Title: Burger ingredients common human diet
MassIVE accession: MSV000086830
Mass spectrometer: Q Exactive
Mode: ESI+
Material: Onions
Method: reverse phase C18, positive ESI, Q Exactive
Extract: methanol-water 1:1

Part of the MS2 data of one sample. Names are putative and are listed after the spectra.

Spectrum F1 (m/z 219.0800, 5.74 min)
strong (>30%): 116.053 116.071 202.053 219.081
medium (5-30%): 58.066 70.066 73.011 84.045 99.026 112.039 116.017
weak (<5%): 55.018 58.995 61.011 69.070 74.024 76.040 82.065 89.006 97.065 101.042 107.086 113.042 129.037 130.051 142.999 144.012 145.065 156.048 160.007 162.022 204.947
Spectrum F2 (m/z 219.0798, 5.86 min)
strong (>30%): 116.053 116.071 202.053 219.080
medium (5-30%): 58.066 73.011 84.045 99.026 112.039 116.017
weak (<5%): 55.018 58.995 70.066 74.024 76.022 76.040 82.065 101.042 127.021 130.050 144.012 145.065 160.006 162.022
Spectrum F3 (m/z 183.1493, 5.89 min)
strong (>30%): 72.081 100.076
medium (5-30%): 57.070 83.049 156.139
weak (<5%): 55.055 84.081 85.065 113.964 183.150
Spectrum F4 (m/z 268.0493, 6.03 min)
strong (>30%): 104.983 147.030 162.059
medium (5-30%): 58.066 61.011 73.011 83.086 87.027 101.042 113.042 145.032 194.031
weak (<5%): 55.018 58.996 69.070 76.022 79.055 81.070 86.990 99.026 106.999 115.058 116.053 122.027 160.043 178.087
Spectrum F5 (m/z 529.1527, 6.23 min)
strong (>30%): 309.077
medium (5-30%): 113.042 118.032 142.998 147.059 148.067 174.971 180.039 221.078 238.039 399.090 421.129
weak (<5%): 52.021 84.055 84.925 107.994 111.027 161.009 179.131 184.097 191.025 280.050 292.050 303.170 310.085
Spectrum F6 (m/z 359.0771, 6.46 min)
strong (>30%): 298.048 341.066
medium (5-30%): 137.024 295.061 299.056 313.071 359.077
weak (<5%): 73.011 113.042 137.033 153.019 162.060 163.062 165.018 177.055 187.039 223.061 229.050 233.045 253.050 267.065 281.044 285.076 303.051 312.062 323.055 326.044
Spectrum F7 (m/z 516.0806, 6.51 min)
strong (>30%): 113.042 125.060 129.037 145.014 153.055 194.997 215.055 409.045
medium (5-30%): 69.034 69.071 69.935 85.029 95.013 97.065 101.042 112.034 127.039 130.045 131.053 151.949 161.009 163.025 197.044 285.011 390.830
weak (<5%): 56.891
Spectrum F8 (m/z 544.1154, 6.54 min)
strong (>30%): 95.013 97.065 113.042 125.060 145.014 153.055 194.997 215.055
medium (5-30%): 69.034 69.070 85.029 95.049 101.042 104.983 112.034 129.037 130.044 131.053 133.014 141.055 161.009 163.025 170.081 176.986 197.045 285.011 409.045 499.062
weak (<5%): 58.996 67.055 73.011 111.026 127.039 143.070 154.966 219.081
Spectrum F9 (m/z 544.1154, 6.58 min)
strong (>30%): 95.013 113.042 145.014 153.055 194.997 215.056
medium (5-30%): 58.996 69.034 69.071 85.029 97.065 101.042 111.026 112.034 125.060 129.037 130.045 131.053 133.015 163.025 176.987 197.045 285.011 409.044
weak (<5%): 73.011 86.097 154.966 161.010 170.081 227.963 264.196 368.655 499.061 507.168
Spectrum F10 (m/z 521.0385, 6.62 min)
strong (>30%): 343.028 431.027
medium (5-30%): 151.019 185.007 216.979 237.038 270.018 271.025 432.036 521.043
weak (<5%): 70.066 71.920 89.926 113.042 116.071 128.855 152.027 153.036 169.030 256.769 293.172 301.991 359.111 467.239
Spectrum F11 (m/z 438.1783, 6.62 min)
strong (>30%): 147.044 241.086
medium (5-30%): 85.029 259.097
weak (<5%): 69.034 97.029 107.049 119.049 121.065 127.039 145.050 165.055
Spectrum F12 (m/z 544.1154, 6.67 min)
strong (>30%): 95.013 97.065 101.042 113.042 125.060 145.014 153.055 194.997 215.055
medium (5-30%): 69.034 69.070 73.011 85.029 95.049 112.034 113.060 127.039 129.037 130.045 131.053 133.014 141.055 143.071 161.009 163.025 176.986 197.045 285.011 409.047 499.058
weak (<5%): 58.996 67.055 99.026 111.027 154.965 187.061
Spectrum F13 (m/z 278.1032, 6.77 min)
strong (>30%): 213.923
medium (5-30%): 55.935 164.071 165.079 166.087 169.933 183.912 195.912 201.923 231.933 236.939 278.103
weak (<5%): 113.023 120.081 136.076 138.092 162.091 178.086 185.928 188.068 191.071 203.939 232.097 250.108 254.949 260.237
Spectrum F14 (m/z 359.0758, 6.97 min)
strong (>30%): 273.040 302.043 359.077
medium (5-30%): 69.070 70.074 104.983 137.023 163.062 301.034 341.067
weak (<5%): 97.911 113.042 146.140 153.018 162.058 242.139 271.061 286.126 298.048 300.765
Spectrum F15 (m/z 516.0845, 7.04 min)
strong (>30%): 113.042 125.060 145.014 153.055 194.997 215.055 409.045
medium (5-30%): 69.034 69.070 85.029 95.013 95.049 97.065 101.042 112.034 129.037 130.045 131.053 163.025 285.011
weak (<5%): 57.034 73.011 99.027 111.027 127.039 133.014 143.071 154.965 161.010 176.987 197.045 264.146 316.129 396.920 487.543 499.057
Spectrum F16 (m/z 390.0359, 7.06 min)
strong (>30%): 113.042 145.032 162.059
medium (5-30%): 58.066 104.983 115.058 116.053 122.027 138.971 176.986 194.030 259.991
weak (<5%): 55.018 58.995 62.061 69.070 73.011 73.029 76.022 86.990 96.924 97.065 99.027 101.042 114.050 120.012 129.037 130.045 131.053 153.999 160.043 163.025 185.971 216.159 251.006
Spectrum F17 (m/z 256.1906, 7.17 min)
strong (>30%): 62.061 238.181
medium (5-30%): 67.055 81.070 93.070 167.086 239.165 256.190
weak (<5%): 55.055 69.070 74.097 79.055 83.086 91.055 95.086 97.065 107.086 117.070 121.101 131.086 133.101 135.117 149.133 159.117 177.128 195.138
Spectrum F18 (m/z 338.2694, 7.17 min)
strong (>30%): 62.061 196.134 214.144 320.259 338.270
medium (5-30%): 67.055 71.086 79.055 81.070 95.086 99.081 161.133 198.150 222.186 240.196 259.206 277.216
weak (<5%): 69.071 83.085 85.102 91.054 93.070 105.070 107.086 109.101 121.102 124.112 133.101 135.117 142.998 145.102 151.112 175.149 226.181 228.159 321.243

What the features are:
F1 (219.0800): The ion is C8H15N2O3S+. Likely class: Carboxylic acids and derivatives.
Peak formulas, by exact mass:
  m/z 219.081 precursor
  m/z 202.053 C8H12NO3S+ (NH3 lost)
  m/z 116.071 C5H10NO2+
  m/z 116.053 C5H10NS+
  m/z 116.017 C4H6NOS+
  m/z 112.039 C5H6NO2+
  m/z 101.042 C5H9S+
  m/z 99.026 C5H7S+
  m/z 84.045 C4H6NO+
  m/z 73.011 C3H5S+
  m/z 70.066 C4H8N+
  m/z 69.070 C5H9+
  m/z 58.066 C3H8N+
F2 (219.0798): The ion is C8H15N2O3S+.
Peak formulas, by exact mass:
  m/z 219.080 precursor
  m/z 202.053 C8H12NO3S+ (NH3 lost)
  m/z 116.071 C5H10NO2+
  m/z 116.053 C5H10NS+
  m/z 116.017 C4H6NOS+
  m/z 112.039 C5H6NO2+
  m/z 99.026 C5H7S+
  m/z 84.045 C4H6NO+
  m/z 73.011 C3H5S+
  m/z 70.066 C4H8N+
  m/z 58.066 C3H8N+
  m/z 55.018 C3H3O+
F3 (183.1493): The ion is C10H19N2O+.
Peak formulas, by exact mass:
  m/z 183.150 precursor
  m/z 156.139 C9H18NO+ (HCN lost)
  m/z 100.076 C5H10NO+ (C5H9N lost)
  m/z 83.049 C5H7O+
  m/z 72.081 C4H10N+
  m/z 57.070 C4H9+
F4 (268.0493): C9H18NO2S3+; most likely C9H17NO2S3 as [M+H]+. No structure assigned. Likely class: Carboxylic acids and derivatives.
Peak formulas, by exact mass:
  m/z 194.031 C6H12NO2S2+ (C3H6S lost)
  m/z 162.059 C6H12NO2S+
  m/z 147.030 C6H11S2+
  m/z 145.032 C6H9O2S+
  m/z 116.053 C5H10NS+
  m/z 113.042 C6H9S+
  m/z 104.983 C3H5S2+
  m/z 101.042 C5H9S+
  m/z 87.027 C4H7S+
  m/z 83.086 C6H11+
  m/z 73.011 C3H5S+
  m/z 61.011 C2H5S+
  m/z 58.996 C2H3S+
  m/z 58.066 C3H8N+
Ranked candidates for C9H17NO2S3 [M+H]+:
  0.17 C=CCSSC(CC)SCC(N)C(=O)O (in silico)
  0.83 none of these
F5 (529.1527): Unassigned.
F6 (359.0771): C18H15O8+; most likely C18H14O8 as [M+H]+. No structure assigned.
Peak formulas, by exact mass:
  m/z 359.077 precursor
  m/z 341.066 C18H13O7+ (H2O lost)
  m/z 313.071 C17H13O6+ (CH2O2 lost)
  m/z 299.056 C16H11O6+ (C2H4O2 lost)
  m/z 298.048 C16H10O6+•
  m/z 295.061 C17H11O5+ (CH2O2 + H2O lost)
  m/z 285.076 C16H13O5+ (C2H2O3 lost)
  m/z 267.065 C16H11O4+ (C2H4O4 lost)
  m/z 153.019 C7H5O4+
  m/z 137.024 C7H5O3+
F7 (516.0806): Formula only (level 4): ion C20H22NO13S+; adduct uncertain.
Peak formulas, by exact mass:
  m/z 409.045 C14H17O12S+
  m/z 285.011 C7H9O12+
  m/z 215.055 C9H11O6+
  m/z 197.044 C9H9O5+
  m/z 194.997 C5H7O6S+
  m/z 161.009 C5H5O6+
  m/z 153.055 C8H9O3+
  m/z 145.014 C5H5O5+
  m/z 131.053 C6H11OS+
  m/z 129.037 C6H9OS+
  m/z 127.039 C6H7O3+
  m/z 125.060 C7H9O2+
  m/z 113.042 C6H9S+
  m/z 101.042 C5H9S+
  m/z 97.065 C6H9O+
  m/z 95.013 C5H3O2+
  m/z 85.029 C4H5O2+
  m/z 69.071 C5H9+
  m/z 69.034 C4H5O+
F8 (544.1154): Level 4: C19H30NO13S2+.
Peak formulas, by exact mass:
  m/z 409.045 C14H17O12S+
  m/z 285.011 C8H13O7S2+
  m/z 194.997 C5H7O6S+
  m/z 176.986 C5H5O5S+
  m/z 170.081 C8H12NO3+
  m/z 153.055 C8H9O3+
  m/z 143.070 C7H11O3+
  m/z 141.055 C7H9O3+
  m/z 131.053 C6H11OS+
  m/z 129.037 C6H9OS+
  m/z 125.060 C7H9O2+
  m/z 113.042 C6H9S+
  m/z 111.026 C6H7S+
  m/z 101.042 C5H9S+
  m/z 97.065 C6H9O+
  m/z 95.049 C6H7O+
  m/z 95.013 C5H3O2+
  m/z 85.029 C4H5O2+
  m/z 73.011 C3H5S+
  m/z 69.070 C5H9+
  m/z 69.034 C4H5O+
  m/z 58.996 C2H3S+
F9 (544.1154): Level 4: C19H30NO13S2+.
Peak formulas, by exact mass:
  m/z 409.044 C14H17O12S+
  m/z 285.011 C8H13O7S2+
  m/z 194.997 C5H7O6S+
  m/z 163.025 C6H11OS2+
  m/z 161.010 C6H9OS2+
  m/z 153.055 C8H9O3+
  m/z 133.015 C5H9S2+
  m/z 131.053 C6H11OS+
  m/z 129.037 C6H9OS+
  m/z 125.060 C7H9O2+
  m/z 113.042 C6H9S+
  m/z 111.026 C6H7S+
  m/z 101.042 C5H9S+
  m/z 97.065 C6H9O+
  m/z 95.013 C5H3O2+
  m/z 85.029 C4H5O2+
  m/z 73.011 C3H5S+
  m/z 69.071 C5H9+
  m/z 69.034 C4H5O+
  m/z 58.996 C2H3S+
F10 (521.0385): Unknown.
F11 (438.1783): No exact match. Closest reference: 2-Hydroxy-4-(2-hydroxyethyl)phenyl-beta-D-glucopyranoside, OCCc1ccc(OC2OC(CO)C(O)C(O)C2O)c(O)c1 ([M+NH4]+ 334.1496), shifted by +104.0262 (+C7H4O). Ion C21H28NO9+, neutral C21H24O9. The formula is firmer than the structure.
Peak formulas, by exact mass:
  m/z 259.097 C15H15O4+
  m/z 241.086 C15H13O3+
  m/z 165.055 C9H9O3+
  m/z 147.044 C9H7O2+
  m/z 145.050 C6H9O4+
  m/z 127.039 C6H7O3+
  m/z 119.049 C8H7O+
  m/z 97.029 C5H5O2+
  m/z 85.029 C4H5O2+
  m/z 69.034 C4H5O+
F12 (544.1154): Formula only (level 4): ion C19H30NO13S2+; adduct uncertain.
Peak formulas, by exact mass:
  m/z 499.058 C17H23O13S2+ (C2H7N lost)
  m/z 409.047 C11H21O12S2+
  m/z 194.997 C5H7O6S+
  m/z 176.986 C5H5O5S+
  m/z 163.025 C6H11OS2+
  m/z 154.965 C2H3O6S+
  m/z 153.055 C8H9O3+
  m/z 143.071 C7H11O3+
  m/z 141.055 C7H9O3+
  m/z 131.053 C6H11OS+
  m/z 129.037 C6H9OS+
  m/z 127.039 C6H7O3+
  m/z 125.060 C7H9O2+
  m/z 113.060 C6H9O2+
  m/z 113.042 C6H9S+
  m/z 101.042 C5H9S+
  m/z 97.065 C6H9O+
  m/z 95.049 C6H7O+
  m/z 95.013 C5H3O2+
  m/z 85.029 C4H5O2+
  m/z 73.011 C3H5S+
  m/z 69.070 C5H9+
  m/z 69.034 C4H5O+
  m/z 58.996 C2H3S+
F13 (278.1032): Not annotated.
F14 (359.0758): C18H15O8+; most likely C18H14O8 as [M+H]+. No structure assigned. Likely class: Flavonoids.
Peak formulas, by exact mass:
  m/z 359.077 precursor
  m/z 341.067 C18H13O7+ (H2O lost)
  m/z 302.043 C15H10O7+•
  m/z 301.034 C15H9O7+ (C3H6O lost)
  m/z 273.040 C14H9O6+ (C4H6O2 lost)
  m/z 153.018 C7H5O4+
  m/z 137.023 C7H5O3+
  m/z 104.983 C2HO5+
Ranked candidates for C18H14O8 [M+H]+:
  0.06 COc1c(O)cc2oc(-c3ccc(O)cc3)c(OC(C)=O)c(=O)c2c1O
  0.04 COc1c(-c2ccc(OC(C)=O)c(O)c2)oc2cc(O)cc(O)c2c1=O (in silico)
  0.03 COc1c(-c2ccc(O)c(O)c2)oc2cc(OC(C)=O)cc(O)c2c1=O (in silico)
  0.03 COc1c(-c2ccc(O)c(OC(C)=O)c2)oc2cc(O)cc(O)c2c1=O (in silico)
  0.84 none of these
F15 (516.0845): Formula only (level 4): ion C17H26NO13S2+; adduct uncertain.
Peak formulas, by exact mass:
  m/z 409.045 C14H17O12S+
  m/z 285.011 C8H13O7S2+
  m/z 194.997 C5H7O6S+
  m/z 161.010 C6H9OS2+
  m/z 153.055 C8H9O3+
  m/z 143.071 C7H11O3+
  m/z 131.053 C6H11OS+
  m/z 129.037 C6H9OS+
  m/z 125.060 C7H9O2+
  m/z 113.042 C6H9S+
  m/z 101.042 C5H9S+
  m/z 97.065 C6H9O+
  m/z 95.049 C6H7O+
  m/z 95.013 C5H3O2+
  m/z 85.029 C4H5O2+
  m/z 73.011 C3H5S+
  m/z 69.070 C5H9+
  m/z 69.034 C4H5O+
F16 (390.0359): Unassigned.
F17 (256.1906): The ion is C14H26NO3+.
Peak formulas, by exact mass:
  m/z 256.190 precursor
  m/z 239.165 C14H23O3+ (NH3 lost)
  m/z 238.181 C14H24NO2+ (H2O lost)
  m/z 93.070 C7H9+
  m/z 81.070 C6H9+
  m/z 67.055 C5H7+
  m/z 62.061 C2H8NO+
F18 (338.2694): The ion is C20H36NO3+.
Peak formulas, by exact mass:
  m/z 338.270 precursor
  m/z 321.243 C20H33O3+ (NH3 lost)
  m/z 320.259 C20H34NO2+ (H2O lost)
  m/z 277.216 C18H29O2+ (C2H7NO lost)
  m/z 259.206 C18H27O+ (C2H9NO2 lost)
  m/z 240.196 C14H26NO2+ (C6H10O lost)
  m/z 222.186 C14H24NO+
  m/z 214.144 C11H20NO3+
  m/z 198.150 C11H20NO2+
  m/z 196.134 C11H18NO2+
  m/z 161.133 C12H17+
  m/z 151.112 C10H15O+
  m/z 135.117 C10H15+
  m/z 109.101 C8H13+
  m/z 107.086 C8H11+
  m/z 99.081 C6H11O+
  m/z 95.086 C7H11+
  m/z 93.070 C7H9+
  m/z 81.070 C6H9+
  m/z 79.055 C6H7+
  m/z 71.086 C5H11+
  m/z 67.055 C5H7+
  m/z 62.061 C2H8NO+
